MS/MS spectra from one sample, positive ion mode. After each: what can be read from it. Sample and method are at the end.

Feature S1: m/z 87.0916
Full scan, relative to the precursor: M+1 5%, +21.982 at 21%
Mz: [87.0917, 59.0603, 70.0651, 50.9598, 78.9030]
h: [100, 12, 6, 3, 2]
assignment: ["C4H11N2+ precursor", "C2H7N2+ (loss of C2H4)", "C4H8N+ (loss of NH3)", null, null]
Annotation?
Composition C4H11N2+; not identified further. Confidence 0.99. Elutes at 322 s. Energy setting: 35.
Candidates for C4H10N2 [M+H]+, with the chance of each: 0.07 2-ethylaziridin-1-amine, CCC1CN1N | 0.05 (3-methylaziridin-2-yl)methanamine, CC1NC1CN | 0.05 2-methylazetidin-1-amine, CC1CCN1N | 0.83 other

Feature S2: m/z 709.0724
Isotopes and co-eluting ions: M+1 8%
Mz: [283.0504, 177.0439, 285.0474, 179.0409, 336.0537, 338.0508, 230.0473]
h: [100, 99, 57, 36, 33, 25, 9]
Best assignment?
Unknown. Elutes at 321 s. Energy setting: 35.

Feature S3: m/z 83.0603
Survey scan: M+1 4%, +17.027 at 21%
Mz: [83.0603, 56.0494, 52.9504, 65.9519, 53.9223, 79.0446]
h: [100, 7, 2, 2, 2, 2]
assignment: ["C4H7N2+ precursor", "C3H6N+ (loss of HCN)", null, null, null, null]
Identity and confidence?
Ion C4H7N2+, likely [M+H]+ of C4H6N2; structure open. Confidence 0.91. Elutes at 320 s. Energy setting: 35.
Candidates for C4H6N2 [M+H]+, with the chance of each: 0.24 Fomepizole, Cc1cn[nH]c1 | 0.11 1-Methylimidazole, Cn1ccnc1 | 0.06 4-methylimidazole, Cc1cnc[nH]1 | 0.59 other

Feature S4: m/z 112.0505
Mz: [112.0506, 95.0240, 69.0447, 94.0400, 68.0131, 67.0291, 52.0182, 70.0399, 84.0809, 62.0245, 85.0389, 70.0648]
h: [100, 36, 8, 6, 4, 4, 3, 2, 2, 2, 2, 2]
assignment: ["C4H6N3O+ precursor", "C4H3N2O+ (loss of NH3)", "C3H5N2+ (loss of HNCO)", "C4H4N3+ (loss of H2O)", "C3H2NO+ (loss of CH4N2)", "C3H3N2+ (loss of CH3NO)", "C3H2N+ (loss of CH4N2O)", null, null, null, null, null]
Best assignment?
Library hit: Cytosine; C4H5N3O; [M+H]+; n1ccc(N)[nH]c1=O. Class: Diazines. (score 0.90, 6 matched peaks). Elutes at 321 s. Energy setting: 35.

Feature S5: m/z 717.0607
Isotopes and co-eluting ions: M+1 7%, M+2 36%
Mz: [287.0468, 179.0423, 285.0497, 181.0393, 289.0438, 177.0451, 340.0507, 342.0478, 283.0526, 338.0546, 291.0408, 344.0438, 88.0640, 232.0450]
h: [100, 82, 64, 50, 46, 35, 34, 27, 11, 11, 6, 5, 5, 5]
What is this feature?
No confident match or formula. Elutes at 323 s. Energy setting: 35.

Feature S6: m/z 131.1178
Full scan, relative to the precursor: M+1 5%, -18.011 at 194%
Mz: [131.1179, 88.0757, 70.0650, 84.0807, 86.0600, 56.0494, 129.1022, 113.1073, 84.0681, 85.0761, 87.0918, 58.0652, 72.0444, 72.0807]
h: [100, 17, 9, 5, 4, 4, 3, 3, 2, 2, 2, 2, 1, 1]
assignment: ["C6H15N2O+ precursor", "C4H10NO+ (loss of C2H5N)", "C4H8N+ (loss of C2H7NO)", "C5H10N+ (loss of CH5NO)", null, "C3H6N+ (loss of C3H9NO)", null, "C6H13N2+ (loss of H2O)", null, null, null, "C3H8N+ (loss of C3H7NO)", null, null]
What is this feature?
[M+H]+ of C6H14N2O. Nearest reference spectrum 1-Piperazineethanol, OCCN1CCNCC1; the fit is partial, so an isomer is as likely. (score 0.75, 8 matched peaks). Elutes at 320 s. Energy setting: 35.

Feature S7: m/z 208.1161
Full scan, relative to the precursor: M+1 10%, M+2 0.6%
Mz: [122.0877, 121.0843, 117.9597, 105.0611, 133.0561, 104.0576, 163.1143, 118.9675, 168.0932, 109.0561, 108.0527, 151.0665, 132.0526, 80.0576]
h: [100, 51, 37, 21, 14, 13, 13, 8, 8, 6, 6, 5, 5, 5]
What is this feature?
No confident match or formula. Elutes at 322 s. Energy setting: 35.

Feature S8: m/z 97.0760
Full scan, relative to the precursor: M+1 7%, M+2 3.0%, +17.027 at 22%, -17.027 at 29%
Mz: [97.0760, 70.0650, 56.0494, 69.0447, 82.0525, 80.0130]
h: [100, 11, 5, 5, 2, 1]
assignment: ["C5H9N2+ precursor", "C4H8N+ (loss of HCN)", "C3H6N+ (loss of C2H3N)", "C3H5N2+ (loss of C2H4)", null, null]
What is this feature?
Composition C5H9N2+; not identified further. Confidence 1.00. Elutes at 322 s. Energy setting: 35.

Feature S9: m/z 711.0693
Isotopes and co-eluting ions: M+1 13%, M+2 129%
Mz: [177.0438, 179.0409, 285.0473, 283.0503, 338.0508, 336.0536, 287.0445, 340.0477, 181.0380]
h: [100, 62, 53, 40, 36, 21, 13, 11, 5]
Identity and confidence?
Unknown. Elutes at 321 s. Energy setting: 35.

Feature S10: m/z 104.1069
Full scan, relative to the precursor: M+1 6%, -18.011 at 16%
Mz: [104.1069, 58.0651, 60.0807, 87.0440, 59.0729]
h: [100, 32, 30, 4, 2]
assignment: ["C5H14NO+ precursor", "C3H8N+ dimethyliminium", "C3H10N+ protonated trimethylamine", null, null]
What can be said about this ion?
Best structure, with high confidence: Choline, C[N+](C)(C)CCO (C5H14NO, [M]+). Class: Organonitrogen compounds. Confidence 0.91. Elutes at 321 s. Energy setting: 35.
Candidates for C5H14NO [M]+, with the chance of each: 0.91 Choline, C[N+](C)(C)CCO | 0.09 other

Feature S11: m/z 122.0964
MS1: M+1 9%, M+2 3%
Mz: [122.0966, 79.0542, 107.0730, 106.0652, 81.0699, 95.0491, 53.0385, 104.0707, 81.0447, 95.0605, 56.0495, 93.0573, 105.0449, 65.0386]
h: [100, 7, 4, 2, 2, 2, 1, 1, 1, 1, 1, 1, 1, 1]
assignment: ["C8H12N+ precursor", "C6H7+ (loss of C2H5N)", "C7H9N+•", "C7H8N+ (loss of CH4)", "C6H9+ (loss of C2H3N)", null, "C4H5+ (loss of C4H7N)", null, null, null, "C3H6N+ (loss of C5H6)", null, null, "C5H5+ (loss of C3H7N)"]
Which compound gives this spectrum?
Composition C8H12N+; not identified further. Class: Pyridines and derivatives. Confidence 1.00. Elutes at 322 s. Energy setting: 35.

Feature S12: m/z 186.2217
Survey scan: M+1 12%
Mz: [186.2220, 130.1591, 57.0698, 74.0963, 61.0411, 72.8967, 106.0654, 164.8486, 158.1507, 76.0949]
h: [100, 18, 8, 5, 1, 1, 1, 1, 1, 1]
assignment: ["C12H28N+ precursor", "C8H20N+ (loss of C4H8)", "C4H9+", "C4H12N+", null, null, null, null, null, null]
Best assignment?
Composition C12H28N+; not identified further. Class: Organonitrogen compounds. Confidence 1.00. Elutes at 322 s. Energy setting: 35.

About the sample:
Sample origin: Homo sapiens
Instrument: Thermo Orbitrap Fusion Lumos Tribrid
Sample: material: pre-infusion CD19 CAR-T cells; method: HILIC positive mode; clinical group: leukemia; outcome: Long term responders; sample source: CAR-T cells
Dataset: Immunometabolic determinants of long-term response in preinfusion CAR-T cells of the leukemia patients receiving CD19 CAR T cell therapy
